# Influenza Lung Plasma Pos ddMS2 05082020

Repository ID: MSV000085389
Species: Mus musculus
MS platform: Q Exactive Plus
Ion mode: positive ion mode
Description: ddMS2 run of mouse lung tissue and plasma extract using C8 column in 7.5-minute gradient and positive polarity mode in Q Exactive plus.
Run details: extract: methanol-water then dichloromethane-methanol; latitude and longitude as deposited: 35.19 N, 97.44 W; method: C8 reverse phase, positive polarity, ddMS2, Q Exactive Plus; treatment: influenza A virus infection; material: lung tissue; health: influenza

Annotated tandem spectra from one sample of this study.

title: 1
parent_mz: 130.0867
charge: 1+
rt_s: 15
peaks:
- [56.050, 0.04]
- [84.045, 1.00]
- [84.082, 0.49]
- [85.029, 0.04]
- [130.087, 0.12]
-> Composition C6H12NO2+; not identified further. Possibly formed in the source.
Peaks: 56.050: C3H6N+ | 84.045: C4H6NO+ | 84.082: C5H10N+ | 130.087: C6H12NO2+ precursor

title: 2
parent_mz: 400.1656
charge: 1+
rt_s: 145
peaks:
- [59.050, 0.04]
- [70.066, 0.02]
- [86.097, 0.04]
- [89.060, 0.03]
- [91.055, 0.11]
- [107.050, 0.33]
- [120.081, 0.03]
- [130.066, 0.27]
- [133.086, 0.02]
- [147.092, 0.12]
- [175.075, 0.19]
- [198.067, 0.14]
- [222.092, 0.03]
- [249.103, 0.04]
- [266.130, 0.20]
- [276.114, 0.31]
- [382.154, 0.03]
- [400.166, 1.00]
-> Likely formula C24H21N3O3 ([M+H]+, ion C24H22N3O3+).
Candidates for C24H21N3O3 [M+H]+, with the chance of each: O=C(Cc1ccc(O)cc1)NC1=C(c2ccccc2)NC(c2ccc(O)cc2)=CN1: 20% | other: 80%
Peaks: 59.050: C3H7O+ | 70.066: C4H8N+ | 86.097: C5H12N+ | 91.055: C7H7+ | 107.050: C7H7O+ | 120.081: C8H10N+ | 130.066: C9H8N+ | 147.092: C9H11N2+ | 175.075: C9H9N3O+• | 198.067: C11H8N3O+ | 222.092: C15H12NO+ | 266.130: C16H16N3O+ | 276.114: C17H14N3O+ | 400.166: C24H22N3O3+ precursor

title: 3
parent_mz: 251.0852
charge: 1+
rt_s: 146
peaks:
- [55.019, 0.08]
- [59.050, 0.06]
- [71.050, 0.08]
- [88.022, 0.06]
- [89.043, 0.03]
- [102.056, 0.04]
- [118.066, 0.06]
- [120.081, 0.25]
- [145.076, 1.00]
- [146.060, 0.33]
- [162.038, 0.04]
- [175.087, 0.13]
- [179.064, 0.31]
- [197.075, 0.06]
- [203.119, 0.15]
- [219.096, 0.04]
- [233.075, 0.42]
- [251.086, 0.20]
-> Best formula C12H14N2O2S as [M+H]+; not identified further.
Peaks: 55.019: C3H3O+ | 59.050: C3H7O+ | 71.050: C4H7O+ | 88.022: C3H6NS+ | 118.066: C8H8N+ | 120.081: C8H10N+ | 145.076: C9H9N2+ | 146.060: C9H8NO+ | 162.038: C9H8NS+ | 175.087: C10H11N2O+ | 179.064: C9H11N2S+ | 197.075: C9H13N2OS+ | 203.119: C12H15N2O+ | 233.075: C12H13N2OS+ | 251.086: C12H15N2O2S+ precursor

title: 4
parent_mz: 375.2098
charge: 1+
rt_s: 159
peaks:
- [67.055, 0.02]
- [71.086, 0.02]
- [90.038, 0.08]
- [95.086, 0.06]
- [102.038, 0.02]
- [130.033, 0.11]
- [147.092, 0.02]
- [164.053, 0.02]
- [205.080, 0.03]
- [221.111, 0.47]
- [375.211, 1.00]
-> Best formula C21H30N2O2S as [M+H]+; not identified further.
Peaks: 67.055: C5H7+ | 90.038: C3H8NS+ | 95.086: C7H11+ | 130.033: C5H8NOS+ | 147.092: C9H11N2+ | 205.080: C11H13N2S+ | 221.111: C12H17N2S+ | 375.211: C21H31N2O2S+ precursor

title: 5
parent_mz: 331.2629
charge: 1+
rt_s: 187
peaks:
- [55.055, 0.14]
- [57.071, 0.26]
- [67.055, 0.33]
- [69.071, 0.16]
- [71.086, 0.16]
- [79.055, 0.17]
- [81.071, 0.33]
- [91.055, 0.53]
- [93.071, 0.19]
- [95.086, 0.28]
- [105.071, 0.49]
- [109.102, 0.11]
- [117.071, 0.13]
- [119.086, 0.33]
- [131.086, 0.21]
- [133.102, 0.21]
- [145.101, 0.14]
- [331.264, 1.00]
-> Composition C22H35O2+; not identified further.
Peaks: 55.055: C4H7+ | 57.071: C4H9+ | 67.055: C5H7+ | 69.071: C5H9+ | 71.086: C5H11+ | 79.055: C6H7+ | 81.071: C6H9+ | 91.055: C7H7+ | 93.071: C7H9+ | 95.086: C7H11+ | 105.071: C8H9+ | 109.102: C8H13+ | 117.071: C9H9+ | 119.086: C9H11+ | 131.086: C10H11+ | 133.102: C10H13+ | 145.101: C11H13+ | 331.264: C22H35O2+ precursor

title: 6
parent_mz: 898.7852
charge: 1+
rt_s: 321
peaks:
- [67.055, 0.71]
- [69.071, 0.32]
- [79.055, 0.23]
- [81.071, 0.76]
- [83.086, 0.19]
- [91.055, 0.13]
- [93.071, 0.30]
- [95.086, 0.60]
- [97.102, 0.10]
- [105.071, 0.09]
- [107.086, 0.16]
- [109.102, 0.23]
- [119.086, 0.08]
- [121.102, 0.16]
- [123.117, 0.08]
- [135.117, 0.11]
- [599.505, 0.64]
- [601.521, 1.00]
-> Composition C55H105NNaO6+; not identified further. Another ion of the same compound would help confirm this.
Peaks: 67.055: C5H7+ | 69.071: C5H9+ | 79.055: C6H7+ | 81.071: C6H9+ | 83.086: C6H11+ | 91.055: C7H7+ | 93.071: C7H9+ | 95.086: C7H11+ | 97.102: C7H13+ | 105.071: C8H9+ | 107.086: C8H11+ | 109.102: C8H13+ | 119.086: C9H11+ | 121.102: C9H13+ | 123.117: C9H15+ | 135.117: C10H15+ | 599.505: C37H68NaO4+
